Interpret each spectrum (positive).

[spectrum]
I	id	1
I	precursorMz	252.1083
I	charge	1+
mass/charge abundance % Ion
234.098     100         C9H16NO6+ (H2O lost)
84.081      54          C5H10N+ (C4H8O7 lost)
216.087     50          C9H14NO5+ (2 H2O lost)
188.093     30          C8H14NO4+ (CH2O2 + H2O lost)
102.055     27          C4H8NO2+ (C5H10O5 lost)
252.108     26          C9H18NO7+ (precursor)
70.065      24          C4H8N+ (C5H10O7 lost)
124.076     23          C7H10NO+ (C2H8O6 lost)
168.066     23          C8H10NO3+ (CH8O4 lost)
127.039     21          C6H7O3+ (C3H11NO4 lost)
90.055      20          C3H8NO2+ (C6H10O5 lost)
97.029      13          C5H5O2+ (C4H13NO5 lost)
85.028      13          C4H5O2+ (C5H13NO5 lost)
130.087     13          C6H12NO2+ (C3H6O5 lost)
235.101     13
56.050      11          C3H6N+ (C6H12O7 lost)
69.034      10          C4H5O+ (C5H13NO6 lost)
99.044      10          C5H7O2+ (C4H11NO5 lost)
122.060     10          C7H8NO+ (C2H10O6 lost)
170.082     9           C8H12NO3+ (CH6O4 lost)
81.034      8           C5H5O+ (C4H13NO6 lost)
116.071     8           C5H10NO2+ (C4H8O5 lost)
206.104     8
141.055     8           C7H9O3+ (C2H9NO4 lost)
74.060      7           C3H8NO+ (C6H10O6 lost)
98.060      7           C5H8NO+ (C4H10O6 lost)
80.050      6           C5H6N+ (C4H12O7 lost)
143.058     6
145.050     6           C6H9O4+ (C3H9NO3 lost)
115.039     6           C5H7O3+ (C4H11NO4 lost)
144.066     6           C6H10NO3+ (C3H8O4 lost)
68.050      6           C4H6N+ (C5H12O7 lost)
67.054      6           C5H7+ (C4H11NO7 lost)
82.065      6           C5H8N+ (C4H10O7 lost)
117.055     5           C5H9O3+ (C4H9NO4 lost)
84.045      5           C4H6NO+ (C5H12O6 lost)
Interpretation: Ion C9H18NO7+, likely [M+H]+ of C9H17NO7; structure open. Likely class: Carboxylic acids and derivatives. Retention time: 13.5 min. Collision energy 53.
Structure candidates for C9H17NO7 [M+H]+, most likely first: N-(1-Deoxy-1-fructosyl)alanine, CC(NCC1(O)OC(CO)C(O)C1O)C(=O)O (0.16) | N-(1-deoxy-fructopyranos-1-yl)-alanine betaine, CC(NCC1(O)OCC(O)C(O)C1O)C(=O)O (0.11) | CC(NCC(=O)C(O)C(O)C(O)CO)C(=O)O (0.06) | CC(NC(C=O)C(O)C(O)C(O)CO)C(=O)O (0.04) | CC(NC1(CO)OCC(O)C(O)C1O)C(=O)O (0.04) | none of these (0.59)

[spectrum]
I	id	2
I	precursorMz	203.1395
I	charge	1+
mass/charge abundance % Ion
84.081      100         C5H10N+ (C4H9NO3 lost)
158.081     93          C7H12NO3+ (C2H7N lost)
140.071     87          C7H10NO2+ (C2H9NO lost)
86.060      86          C4H8NO+ (C5H11NO2 lost)
186.076     53
168.066     52
129.102     45          C6H13N2O+ (C3H6O2 lost)
84.045      42          C4H6NO+ (C5H13NO2 lost)
203.140     39          C9H19N2O3+ (precursor)
70.065      37          C4H8N+ (C5H11NO3 lost)
144.066     36          C6H10NO3+ (C3H9N lost)
68.050      31          C4H6N+ (C5H13NO3 lost)
114.055     30          C5H8NO2+ (C4H11NO lost)
126.055     28          C6H8NO2+ (C3H11NO lost)
130.087     25          C6H12NO2+ (C3H7NO lost)
138.055     24
142.050     21
98.060      20          C5H8NO+ (C4H11NO2 lost)
87.044      20          C4H7O2+ (C5H12N2O lost)
114.066     16
184.061     16
132.066     16          C5H10NO3+ (C4H9N lost)
112.076     16          C6H10NO+ (C3H9NO2 lost)
102.055     14          C4H8NO2+ (C5H11NO lost)
96.045      14          C5H6NO+ (C4H13NO2 lost)
184.110     11
69.034      11          C4H5O+ (C5H14N2O2 lost)
147.113     10          C6H15N2O2+ (C3H4O lost)
56.050      10          C3H6N+ (C6H13NO3 lost)
186.112     9           C9H16NO3+ (NH3 lost)
98.096      9           C6H12N+ (C3H7NO3 lost)
81.034      9           C5H5O+ (C4H14N2O2 lost)
94.065      9           C6H8N+ (C3H11NO3 lost)
57.045      9           C2H5N2+ (C7H14O3 lost)
95.060      8           C5H7N2+ (C4H12O3 lost)
67.054      8           C5H7+ (C4H12N2O3 lost)
Interpretation: Composition C9H19N2O3+; not identified further. Retention time: 13.5 min. Collision energy 53.

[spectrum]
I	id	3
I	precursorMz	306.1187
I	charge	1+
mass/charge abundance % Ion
84.081      100         C5H10N+
306.118     43          C12H20NO8+ (precursor)
186.077     29          C8H12NO4+ (C4H8O4 lost)
130.087     25          C6H12NO2+ (C6H8O6 lost)
70.065      23          C4H8N+
289.139     15
287.122     14
288.106     12
241.118     10
164.071     10          C9H10NO2+ (C3H10O6 lost)
206.082     8           C11H12NO3+ (CH8O5 lost)
270.096     8
67.054      7           C5H7+
192.066     7           C10H10NO3+ (C2H10O5 lost)
210.077     7           C10H12NO4+ (C2H8O4 lost)
56.050      7           C3H6N+
261.146     7
85.084      7
235.129     6
252.087     6           C12H14NO5+ (3 H2O lost)
84.045      6           C4H6NO+
136.076     6           C8H10NO+ (C4H10O7 lost)
134.060     6           C8H8NO+ (C4H12O7 lost)
172.098     6           C8H14NO3+ (C4H6O5 lost)
65.039      6           C5H5+
269.113     5
79.054      5           C6H7+
94.065      5           C6H8N+
88.039      4           C3H6NO2+
68.050      4           C4H6N+
82.065      4           C5H8N+
222.076     4           C11H12NO4+ (CH8O4 lost)
211.108     4
93.057      4
150.056     4
108.081     4
Interpretation: Composition C12H20NO8+; not identified further. Retention time: 13.5 min. Collision energy 53.

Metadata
Source given for the study: Mus musculus
Acquired on: Thermo Q Exactive Orbitrap
Study design: Germ-free NOD mice were colonized with stool microbiota from human trial participants who did or did not respond to short-chain fatty acid biotherapy. Stool metabolomes of the pups were compared between mice receiving responder and non-responder microbiota.
This injection: material: Feces; chromatography: HILIC; Merck SeQuant ZIC-pHILIC (150 x 2.1mm,5um)
Study: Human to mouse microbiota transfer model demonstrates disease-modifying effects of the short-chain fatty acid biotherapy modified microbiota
